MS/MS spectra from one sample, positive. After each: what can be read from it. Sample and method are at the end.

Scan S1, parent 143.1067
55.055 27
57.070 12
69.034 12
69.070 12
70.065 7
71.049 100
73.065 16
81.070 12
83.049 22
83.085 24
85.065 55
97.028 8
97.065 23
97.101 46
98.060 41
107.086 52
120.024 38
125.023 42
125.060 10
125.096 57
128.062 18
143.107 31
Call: The ion is C8H15O2+. Confidence 1.00. Elutes at 229 s.
Peak formulas, by exact mass: 143.107: precursor; 125.096: C8H13O+ (loss of H2O); 107.086: C8H11+ (loss of 2 H2O); 97.101: C7H13+ (loss of CH2O2); 97.065: C6H9O+ (loss of C2H6O); 85.065: C5H9O+ (loss of C3H6O); 83.085: C6H11+ (loss of C2H4O2); 83.049: C5H7O+ (loss of C3H8O); 81.070: C6H9+ (loss of C2H6O2); 73.065: C4H9O+ (loss of C4H6O); 71.049: C4H7O+ (loss of C4H8O); 69.070: C5H9+ (loss of C3H6O2); 69.034: C4H5O+ (loss of C4H10O); 57.070: C4H9+ (loss of C4H6O2); 55.055: C4H7+ (loss of C4H8O2)

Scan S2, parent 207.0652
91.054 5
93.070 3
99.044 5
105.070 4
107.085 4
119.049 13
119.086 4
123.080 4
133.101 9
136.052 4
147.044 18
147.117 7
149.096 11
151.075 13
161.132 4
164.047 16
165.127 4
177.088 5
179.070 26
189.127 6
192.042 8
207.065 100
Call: Likely formula C11H10O4 ([M+H]+, ion C11H11O4+). Confidence 0.91. Elutes at 261 s.
Peak formulas, by exact mass: 207.065: precursor; 192.042: C10H8O4+•; 179.070: C10H11O3+ (loss of CO); 164.047: C9H8O3+•; 151.075: C9H11O2+ (loss of C2O2); 147.044: C9H7O2+ (loss of C2H4O2); 136.052: C8H8O2+•; 123.080: C8H11O+ (loss of C3O3); 119.086: C9H11+ (loss of C2O4); 119.049: C8H7O+ (loss of C3H4O3); 107.085: C8H11+ (loss of C3O4); 105.070: C8H9+; 99.044: C5H7O2+; 93.070: C7H9+; 91.054: C7H7+

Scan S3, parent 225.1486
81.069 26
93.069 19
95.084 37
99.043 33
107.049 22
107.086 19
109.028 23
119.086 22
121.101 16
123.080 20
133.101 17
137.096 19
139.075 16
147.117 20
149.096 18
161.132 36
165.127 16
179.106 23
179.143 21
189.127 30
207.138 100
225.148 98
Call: The ion is C13H21O3+. Confidence 1.00. Elutes at 230 s.
Peak formulas, by exact mass: 225.148: precursor; 207.138: C13H19O2+ (loss of H2O); 189.127: C13H17O+ (loss of 2 H2O); 179.143: C12H19O+ (loss of CH2O2); 179.106: C11H15O2+ (loss of C2H6O); 165.127: C11H17O+ (loss of C2H4O2); 161.132: C12H17+ (loss of CH2O2 + H2O); 149.096: C10H13O+ (loss of C3H8O2); 147.117: C11H15+ (loss of C2H6O3); 139.075: C8H11O2+ (loss of C5H10O); 137.096: C9H13O+ (loss of C4H8O2); 133.101: C10H13+ (loss of C3H8O3); 123.080: C8H11O+; 121.101: C9H13+; 119.086: C9H11+; 109.028: C6H5O2+; 107.086: C8H11+; 107.049: C7H7O+

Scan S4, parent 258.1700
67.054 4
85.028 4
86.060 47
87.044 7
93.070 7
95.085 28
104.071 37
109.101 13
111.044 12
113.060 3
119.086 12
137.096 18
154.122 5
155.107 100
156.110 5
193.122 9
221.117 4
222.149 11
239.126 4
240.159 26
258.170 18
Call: Likely formula C13H23NO4 ([M+H]+, ion C13H24NO4+). Confidence 0.88. Elutes at 231 s.
Peak formulas, by exact mass: 258.170: precursor; 240.159: C13H22NO3+ (loss of H2O); 222.149: C13H20NO2+ (loss of 2 H2O); 193.122: C12H17O2+ (loss of CH7NO2); 155.107: C9H15O2+; 154.122: C9H16NO+; 137.096: C9H13O+; 119.086: C9H11+; 111.044: C6H7O2+; 109.101: C8H13+; 104.071: C4H10NO2+; 95.085: C7H11+; 93.070: C7H9+; 87.044: C4H7O2+; 86.060: C4H8NO+; 85.028: C4H5O2+

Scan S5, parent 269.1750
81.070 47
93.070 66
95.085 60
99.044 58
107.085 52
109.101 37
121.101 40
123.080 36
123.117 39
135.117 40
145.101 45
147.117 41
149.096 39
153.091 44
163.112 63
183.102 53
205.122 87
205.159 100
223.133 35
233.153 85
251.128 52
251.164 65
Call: The ion is C15H25O4+. Confidence 0.99. Elutes at 231 s.
Peak formulas, by exact mass: 251.164: C15H23O3+ (loss of H2O); 233.153: C15H21O2+ (loss of 2 H2O); 223.133: C13H19O3+ (loss of C2H6O); 205.159: C14H21O+ (loss of CH2O2 + H2O); 205.122: C13H17O2+ (loss of C2H8O2); 183.102: C10H15O3+ (loss of C5H10O); 163.112: C11H15O+; 153.091: C9H13O2+; 149.096: C10H13O+; 147.117: C11H15+; 145.101: C11H13+; 135.117: C10H15+; 123.117: C9H15+; 123.080: C8H11O+; 121.101: C9H13+; 109.101: C8H13+; 107.085: C8H11+; 99.044: C5H7O2+; 95.085: C7H11+; 93.070: C7H9+; 81.070: C6H9+

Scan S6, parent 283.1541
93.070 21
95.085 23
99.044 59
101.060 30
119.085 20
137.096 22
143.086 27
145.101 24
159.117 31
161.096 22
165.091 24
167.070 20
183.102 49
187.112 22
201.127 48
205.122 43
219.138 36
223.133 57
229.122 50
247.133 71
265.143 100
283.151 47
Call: The ion is C15H23O5+. Confidence 1.00. Elutes at 228 s.
Peak formulas, by exact mass: 283.151: precursor; 265.143: C15H21O4+ (loss of H2O); 247.133: C15H19O3+ (loss of 2 H2O); 229.122: C15H17O2+ (loss of 3 H2O); 223.133: C13H19O3+ (loss of C2H4O2); 219.138: C14H19O2+ (loss of CH2O2 + H2O); 205.122: C13H17O2+ (loss of C2H6O3); 201.127: C14H17O+ (loss of CH6O4); 187.112: C13H15O+ (loss of C2H8O4); 183.102: C10H15O3+; 167.070: C9H11O3+; 165.091: C10H13O2+; 161.096: C11H13O+; 159.117: C12H15+; 145.101: C11H13+; 143.086: C11H11+; 137.096: C9H13O+; 119.085: C9H11+; 101.060: C5H9O2+; 99.044: C5H7O2+; 95.085: C7H11+; 93.070: C7H9+

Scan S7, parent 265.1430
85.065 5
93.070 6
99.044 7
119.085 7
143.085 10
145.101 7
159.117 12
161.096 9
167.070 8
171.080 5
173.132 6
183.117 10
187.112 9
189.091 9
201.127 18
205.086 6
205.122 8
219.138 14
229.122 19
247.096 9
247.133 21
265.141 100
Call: Unknown. Elutes at 239 s.

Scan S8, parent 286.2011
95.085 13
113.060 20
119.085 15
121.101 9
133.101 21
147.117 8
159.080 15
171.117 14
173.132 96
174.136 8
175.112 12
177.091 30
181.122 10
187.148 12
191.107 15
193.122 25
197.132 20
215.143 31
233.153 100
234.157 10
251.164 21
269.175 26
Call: Likely formula C15H24O4 ([M+NH4]+, ion C15H28NO4+). Confidence 0.99. Elutes at 248 s.
Peak formulas, by exact mass: 269.175: C15H25O4+ (loss of NH3); 251.164: C15H23O3+ (loss of H2O + NH3); 233.153: C15H21O2+ (loss of 2 H2O + NH3); 215.143: C15H19O+ (loss of H9NO3); 197.132: C15H17+ (loss of H11NO4); 193.122: C12H17O2+ (loss of C3H11NO2); 191.107: C12H15O2+ (loss of C3H13NO2); 187.148: C14H19+ (loss of CH9NO4); 181.122: C11H17O2+; 175.112: C12H15O+; 173.132: C13H17+; 171.117: C13H15+; 147.117: C11H15+; 133.101: C10H13+; 121.101: C9H13+; 119.085: C9H11+; 113.060: C6H9O2+; 95.085: C7H11+

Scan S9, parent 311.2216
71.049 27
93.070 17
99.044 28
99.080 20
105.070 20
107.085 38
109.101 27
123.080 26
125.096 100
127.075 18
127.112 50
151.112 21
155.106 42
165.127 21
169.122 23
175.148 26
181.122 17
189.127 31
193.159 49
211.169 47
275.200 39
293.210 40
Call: The ion is C18H31O4+. Confidence 1.00. Elutes at 252 s.
Peak formulas, by exact mass: 293.210: C18H29O3+ (loss of H2O); 275.200: C18H27O2+ (loss of 2 H2O); 211.169: C13H23O2+; 193.159: C13H21O+; 181.122: C11H17O2+; 175.148: C13H19+; 169.122: C10H17O2+; 165.127: C11H17O+; 155.106: C9H15O2+; 151.112: C10H15O+; 127.112: C8H15O+; 127.075: C7H11O2+; 125.096: C8H13O+; 123.080: C8H11O+; 109.101: C8H13+; 107.085: C8H11+; 105.070: C8H9+; 99.080: C6H11O+; 99.044: C5H7O2+; 93.070: C7H9+; 71.049: C4H7O+

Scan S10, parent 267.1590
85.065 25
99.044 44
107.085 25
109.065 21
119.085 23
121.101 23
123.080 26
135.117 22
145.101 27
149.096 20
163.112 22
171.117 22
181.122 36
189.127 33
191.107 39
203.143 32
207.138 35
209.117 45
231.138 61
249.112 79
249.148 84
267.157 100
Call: The ion is C15H23O4+. Confidence 1.00. Elutes at 220 s.
Ranked candidates: Dihydroartemisinin, CC1CCC2C(C)C(O)OC3OC4(C)CCC1C32OO4 as [M+H-H2O]+ (0.20); CC1=COC2OC3(C)CCC4C(C)CCC1C24OO3 as [M+H]+ (0.20); Deoxyartemisinin, CC1CCC2C(C)C(=O)OC3OC4(C)CCC1C32O4 as [M+H]+ (0.04); CC1C2CCCC3CCC4(C)OOC32C(O4)OC1(C)O as [M+H-H2O]+ (0.03); other (0.53)
Peak formulas, by exact mass: 267.157: precursor; 249.148: C15H21O3+ (loss of H2O); 231.138: C15H19O2+ (loss of 2 H2O); 209.117: C12H17O3+ (loss of C3H6O); 207.138: C13H19O2+ (loss of C2H4O2); 203.143: C14H19O+ (loss of CH2O2 + H2O); 191.107: C12H15O2+ (loss of C3H8O2); 189.127: C13H17O+ (loss of C2H6O3); 181.122: C11H17O2+ (loss of C4H6O2); 171.117: C13H15+ (loss of C2H8O4); 163.112: C11H15O+; 149.096: C10H13O+; 145.101: C11H13+; 135.117: C10H15+; 123.080: C8H11O+; 121.101: C9H13+; 119.085: C9H11+; 109.065: C7H9O+; 107.085: C8H11+; 99.044: C5H7O2+; 85.065: C5H9O+

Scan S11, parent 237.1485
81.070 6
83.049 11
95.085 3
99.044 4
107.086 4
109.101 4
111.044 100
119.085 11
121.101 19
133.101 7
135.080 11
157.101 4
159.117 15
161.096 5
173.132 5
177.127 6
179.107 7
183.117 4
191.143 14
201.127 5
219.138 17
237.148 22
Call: Likely formula C14H20O3 ([M+H]+, ion C14H21O3+). Confidence 0.89. Elutes at 261 s.
Peak formulas, by exact mass: 237.148: precursor; 219.138: C14H19O2+ (loss of H2O); 201.127: C14H17O+ (loss of 2 H2O); 191.143: C13H19O+ (loss of CH2O2); 179.107: C11H15O2+ (loss of C3H6O); 177.127: C12H17O+ (loss of C2H4O2); 173.132: C13H17+ (loss of CH2O2 + H2O); 161.096: C11H13O+ (loss of C3H8O2); 159.117: C12H15+ (loss of C2H6O3); 157.101: C12H13+ (loss of C2H8O3); 135.080: C9H11O+; 133.101: C10H13+; 121.101: C9H13+; 119.085: C9H11+; 111.044: C6H7O2+; 107.086: C8H11+; 99.044: C5H7O2+; 83.049: C5H7O+; 81.070: C6H9+

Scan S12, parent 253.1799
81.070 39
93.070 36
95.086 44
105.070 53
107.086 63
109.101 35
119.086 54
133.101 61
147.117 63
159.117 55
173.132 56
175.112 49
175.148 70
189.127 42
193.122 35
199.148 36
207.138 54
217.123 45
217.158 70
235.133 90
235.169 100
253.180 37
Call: Likely formula C15H24O3 ([M+H]+, ion C15H25O3+). Confidence 0.91. Elutes at 234 s.
Peak formulas, by exact mass: 253.180: precursor; 235.169: C15H23O2+ (loss of H2O); 217.158: C15H21O+ (loss of 2 H2O); 207.138: C13H19O2+ (loss of C2H6O); 199.148: C15H19+ (loss of 3 H2O); 193.122: C12H17O2+ (loss of C3H8O); 189.127: C13H17O+ (loss of C2H8O2); 175.148: C13H19+ (loss of C2H6O3); 175.112: C12H15O+ (loss of C3H10O2); 173.132: C13H17+ (loss of C2H8O3); 159.117: C12H15+ (loss of C3H10O3); 147.117: C11H15+; 133.101: C10H13+; 119.086: C9H11+; 109.101: C8H13+; 107.086: C8H11+; 105.070: C8H9+; 95.086: C7H11+; 93.070: C7H9+; 81.070: C6H9+

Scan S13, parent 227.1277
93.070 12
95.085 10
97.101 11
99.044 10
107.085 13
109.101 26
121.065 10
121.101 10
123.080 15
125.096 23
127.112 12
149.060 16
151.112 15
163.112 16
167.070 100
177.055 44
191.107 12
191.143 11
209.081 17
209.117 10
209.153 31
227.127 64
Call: The ion is C12H19O4+. Confidence 0.99. Elutes at 262 s.
Peak formulas, by exact mass: 227.127: precursor; 209.117: C12H17O3+ (loss of H2O); 191.107: C12H15O2+ (loss of 2 H2O); 167.070: C9H11O3+ (loss of C3H8O); 163.112: C11H15O+ (loss of CH2O2 + H2O); 151.112: C10H15O+ (loss of C2H4O3); 149.060: C9H9O2+ (loss of C3H10O2); 127.112: C8H15O+; 125.096: C8H13O+; 123.080: C8H11O+; 121.101: C9H13+; 121.065: C8H9O+; 109.101: C8H13+; 107.085: C8H11+; 99.044: C5H7O2+; 97.101: C7H13+; 95.085: C7H11+; 93.070: C7H9+

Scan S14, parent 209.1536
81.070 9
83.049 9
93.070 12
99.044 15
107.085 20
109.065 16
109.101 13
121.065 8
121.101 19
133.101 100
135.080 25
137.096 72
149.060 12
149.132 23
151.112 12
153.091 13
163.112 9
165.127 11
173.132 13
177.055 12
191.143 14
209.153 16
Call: The ion is C13H21O2+. Confidence 1.00. Elutes at 238 s.
Peak formulas, by exact mass: 209.153: precursor; 191.143: C13H19O+ (loss of H2O); 173.132: C13H17+ (loss of 2 H2O); 165.127: C11H17O+ (loss of C2H4O); 163.112: C11H15O+ (loss of C2H6O); 153.091: C9H13O2+ (loss of C4H8); 151.112: C10H15O+ (loss of C3H6O); 149.132: C11H17+ (loss of C2H4O2); 137.096: C9H13O+ (loss of C4H8O); 135.080: C9H11O+ (loss of C4H10O); 133.101: C10H13+ (loss of C3H8O2); 121.101: C9H13+ (loss of C4H8O2); 121.065: C8H9O+ (loss of C5H12O); 109.101: C8H13+; 109.065: C7H9O+; 107.085: C8H11+; 99.044: C5H7O2+; 93.070: C7H9+; 83.049: C5H7O+; 81.070: C6H9+

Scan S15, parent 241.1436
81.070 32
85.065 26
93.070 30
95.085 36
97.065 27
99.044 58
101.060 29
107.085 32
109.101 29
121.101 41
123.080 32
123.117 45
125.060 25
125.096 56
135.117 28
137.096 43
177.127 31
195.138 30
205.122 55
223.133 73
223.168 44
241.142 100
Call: Likely formula C13H20O4 ([M+H]+, ion C13H21O4+). Confidence 0.75. Elutes at 226 s.
Peak formulas, by exact mass: 241.142: precursor; 223.133: C13H19O3+ (loss of H2O); 205.122: C13H17O2+ (loss of 2 H2O); 195.138: C12H19O2+ (loss of CH2O2); 177.127: C12H17O+ (loss of CH2O2 + H2O); 137.096: C9H13O+; 135.117: C10H15+; 125.096: C8H13O+; 125.060: C7H9O2+; 123.117: C9H15+; 123.080: C8H11O+; 121.101: C9H13+; 109.101: C8H13+; 107.085: C8H11+; 101.060: C5H9O2+; 99.044: C5H7O2+; 97.065: C6H9O+; 95.085: C7H11+; 93.070: C7H9+; 85.065: C5H9O+; 81.070: C6H9+

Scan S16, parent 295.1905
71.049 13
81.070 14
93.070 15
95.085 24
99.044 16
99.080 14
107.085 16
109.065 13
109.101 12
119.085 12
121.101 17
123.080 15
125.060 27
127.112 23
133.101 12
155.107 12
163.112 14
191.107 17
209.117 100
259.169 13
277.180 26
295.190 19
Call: The ion is C17H27O4+. Confidence 0.99. Elutes at 262 s.
Peak formulas, by exact mass: 295.190: precursor; 277.180: C17H25O3+ (loss of H2O); 259.169: C17H23O2+ (loss of 2 H2O); 209.117: C12H17O3+ (loss of C5H10O); 191.107: C12H15O2+; 163.112: C11H15O+; 155.107: C9H15O2+; 133.101: C10H13+; 127.112: C8H15O+; 125.060: C7H9O2+; 123.080: C8H11O+; 121.101: C9H13+; 119.085: C9H11+; 109.101: C8H13+; 109.065: C7H9O+; 107.085: C8H11+; 99.080: C6H11O+; 99.044: C5H7O2+; 95.085: C7H11+; 93.070: C7H9+; 81.070: C6H9+; 71.049: C4H7O+

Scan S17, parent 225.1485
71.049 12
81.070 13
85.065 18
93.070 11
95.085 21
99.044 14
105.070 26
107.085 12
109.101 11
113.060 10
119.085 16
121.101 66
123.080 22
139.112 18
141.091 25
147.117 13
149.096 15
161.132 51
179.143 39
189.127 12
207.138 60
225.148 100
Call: Likely formula C13H20O3 ([M+H]+, ion C13H21O3+). Confidence 0.89. Elutes at 240 s.
Peak formulas, by exact mass: 225.148: precursor; 207.138: C13H19O2+ (loss of H2O); 189.127: C13H17O+ (loss of 2 H2O); 179.143: C12H19O+ (loss of CH2O2); 161.132: C12H17+ (loss of CH2O2 + H2O); 149.096: C10H13O+ (loss of C3H8O2); 147.117: C11H15+ (loss of C2H6O3); 141.091: C8H13O2+ (loss of C5H8O); 139.112: C9H15O+ (loss of C4H6O2); 123.080: C8H11O+; 121.101: C9H13+; 119.085: C9H11+; 113.060: C6H9O2+; 109.101: C8H13+; 107.085: C8H11+; 105.070: C8H9+; 99.044: C5H7O2+; 95.085: C7H11+; 93.070: C7H9+; 85.065: C5H9O+; 81.070: C6H9+; 71.049: C4H7O+

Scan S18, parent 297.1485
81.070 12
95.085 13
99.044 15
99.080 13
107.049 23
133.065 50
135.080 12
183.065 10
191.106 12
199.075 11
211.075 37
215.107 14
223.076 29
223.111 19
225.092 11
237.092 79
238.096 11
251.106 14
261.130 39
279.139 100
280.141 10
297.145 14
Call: Likely formula C19H20O3 ([M+H]+, ion C19H21O3+). Confidence 0.94. Elutes at 214 s.
Peak formulas, by exact mass: 279.139: C19H19O2+ (loss of H2O); 251.106: C17H15O2+ (loss of C2H6O); 225.092: C15H13O2+ (loss of C4H8O); 223.111: C16H15O+ (loss of C3H6O2); 223.076: C15H11O2+ (loss of C4H10O); 215.107: C14H15O2+ (loss of C5H6O); 211.075: C14H11O2+ (loss of C5H10O); 199.075: C13H11O2+ (loss of C6H10O); 191.106: C12H15O2+; 135.080: C9H11O+; 133.065: C9H9O+; 107.049: C7H7O+; 99.080: C6H11O+; 99.044: C5H7O2+; 95.085: C7H11+; 81.070: C6H9+

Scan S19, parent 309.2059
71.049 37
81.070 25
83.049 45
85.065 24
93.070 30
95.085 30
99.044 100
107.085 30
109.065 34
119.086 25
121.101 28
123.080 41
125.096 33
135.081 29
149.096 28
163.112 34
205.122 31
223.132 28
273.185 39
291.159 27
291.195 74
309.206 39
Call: Likely formula C18H28O4 ([M+H]+, ion C18H29O4+). Confidence 0.82. Elutes at 261 s.
Peak formulas, by exact mass: 309.206: precursor; 291.195: C18H27O3+ (loss of H2O); 273.185: C18H25O2+ (loss of 2 H2O); 223.132: C13H19O3+ (loss of C5H10O); 205.122: C13H17O2+; 163.112: C11H15O+; 149.096: C10H13O+; 135.081: C9H11O+; 125.096: C8H13O+; 123.080: C8H11O+; 121.101: C9H13+; 119.086: C9H11+; 109.065: C7H9O+; 107.085: C8H11+; 99.044: C5H7O2+; 95.085: C7H11+; 93.070: C7H9+; 85.065: C5H9O+; 83.049: C5H7O+; 81.070: C6H9+; 71.049: C4H7O+

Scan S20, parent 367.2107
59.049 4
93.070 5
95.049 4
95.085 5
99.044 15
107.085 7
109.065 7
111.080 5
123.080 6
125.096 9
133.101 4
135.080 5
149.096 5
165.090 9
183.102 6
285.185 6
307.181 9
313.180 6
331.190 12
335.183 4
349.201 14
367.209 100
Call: No confident match or formula. Elutes at 237 s.

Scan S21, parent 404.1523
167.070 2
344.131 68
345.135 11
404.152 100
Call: Unassigned. Elutes at 224 s.

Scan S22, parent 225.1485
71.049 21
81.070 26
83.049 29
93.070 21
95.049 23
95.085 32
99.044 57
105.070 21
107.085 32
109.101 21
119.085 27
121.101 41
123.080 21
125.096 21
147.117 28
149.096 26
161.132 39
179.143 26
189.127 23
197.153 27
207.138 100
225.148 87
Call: Likely formula C13H20O3 ([M+H]+, ion C13H21O3+). Confidence 0.91. Elutes at 251 s.
Peak formulas, by exact mass: 225.148: precursor; 207.138: C13H19O2+ (loss of H2O); 197.153: C12H21O2+ (loss of CO); 189.127: C13H17O+ (loss of 2 H2O); 179.143: C12H19O+ (loss of CH2O2); 161.132: C12H17+ (loss of CH2O2 + H2O); 149.096: C10H13O+ (loss of C3H8O2); 147.117: C11H15+ (loss of C2H6O3); 125.096: C8H13O+; 123.080: C8H11O+; 121.101: C9H13+; 119.085: C9H11+; 109.101: C8H13+; 107.085: C8H11+; 105.070: C8H9+; 99.044: C5H7O2+; 95.085: C7H11+; 95.049: C6H7O+; 93.070: C7H9+; 83.049: C5H7O+; 81.070: C6H9+; 71.049: C4H7O+

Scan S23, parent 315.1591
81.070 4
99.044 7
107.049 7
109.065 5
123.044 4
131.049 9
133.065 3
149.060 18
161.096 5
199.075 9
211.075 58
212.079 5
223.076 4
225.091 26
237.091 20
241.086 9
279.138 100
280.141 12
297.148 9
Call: The ion is C19H23O4+. Confidence 1.00. Elutes at 229 s.
Peak formulas, by exact mass: 297.148: C19H21O3+ (loss of H2O); 279.138: C19H19O2+ (loss of 2 H2O); 241.086: C15H13O3+ (loss of C4H10O); 237.091: C16H13O2+ (loss of C3H10O2); 225.091: C15H13O2+ (loss of C4H10O2); 211.075: C14H11O2+; 199.075: C13H11O2+; 161.096: C11H13O+; 149.060: C9H9O2+; 131.049: C9H7O+; 109.065: C7H9O+; 107.049: C7H7O+; 99.044: C5H7O2+

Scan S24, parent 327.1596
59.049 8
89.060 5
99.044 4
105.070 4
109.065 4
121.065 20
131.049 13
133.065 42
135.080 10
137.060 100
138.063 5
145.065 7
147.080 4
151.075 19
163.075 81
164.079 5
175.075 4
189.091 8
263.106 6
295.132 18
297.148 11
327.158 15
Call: The ion is C20H23O4+. Confidence 1.00. Elutes at 217 s.
Ranked candidates: Secoisolariciresinol, COc1cc(CC(CO)C(CO)Cc2ccc(O)c(OC)c2)ccc1O as [M+H-2H2O]+ (0.30); COc1ccc2c(c1)CC(C1COc3ccc(OC)cc3C1)CO2 as [M+H]+ (0.03); other (0.67)
Peak formulas, by exact mass: 327.158: precursor; 297.148: C19H21O3+ (loss of CH2O); 295.132: C19H19O3+ (loss of CH4O); 263.106: C18H15O2+ (loss of C2H8O2); 189.091: C12H13O2+; 175.075: C11H11O2+; 163.075: C10H11O2+; 151.075: C9H11O2+; 145.065: C10H9O+; 137.060: C8H9O2+; 135.080: C9H11O+; 133.065: C9H9O+; 131.049: C9H7O+; 121.065: C8H9O+; 109.065: C7H9O+; 59.049: C3H7O+

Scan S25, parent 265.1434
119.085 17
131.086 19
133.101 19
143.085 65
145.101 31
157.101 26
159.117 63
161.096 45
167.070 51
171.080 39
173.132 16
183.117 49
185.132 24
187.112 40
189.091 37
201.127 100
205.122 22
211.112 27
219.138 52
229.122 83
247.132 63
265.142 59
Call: The ion is C15H21O4+. Confidence 1.00. Elutes at 228 s.
Peak formulas, by exact mass: 265.142: precursor; 247.132: C15H19O3+ (loss of H2O); 229.122: C15H17O2+ (loss of 2 H2O); 219.138: C14H19O2+ (loss of CH2O2); 211.112: C15H15O+ (loss of 3 H2O); 205.122: C13H17O2+ (loss of C2H4O2); 201.127: C14H17O+ (loss of CH2O2 + H2O); 189.091: C12H13O2+ (loss of C3H8O2); 187.112: C13H15O+ (loss of C2H6O3); 185.132: C14H17+ (loss of CH4O4); 183.117: C14H15+ (loss of CH6O4); 173.132: C13H17+ (loss of C2H4O4); 171.080: C12H11O+ (loss of C3H10O3); 167.070: C9H11O3+ (loss of C6H10O); 161.096: C11H13O+; 159.117: C12H15+; 157.101: C12H13+; 145.101: C11H13+; 143.085: C11H11+; 133.101: C10H13+; 131.086: C10H11+; 119.085: C9H11+

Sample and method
Source given for the study: built environment
MS platform: Q Exactive
Study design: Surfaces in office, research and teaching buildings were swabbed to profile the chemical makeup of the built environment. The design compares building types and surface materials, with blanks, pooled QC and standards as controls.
Sample metadata: material: wood surface swab; method: C18 positive ESI Q Exactive Plus; setting: teaching building; extract: 50% ethanol; surface location: Male Statue
Dataset: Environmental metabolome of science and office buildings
Keywords: built environment
Repository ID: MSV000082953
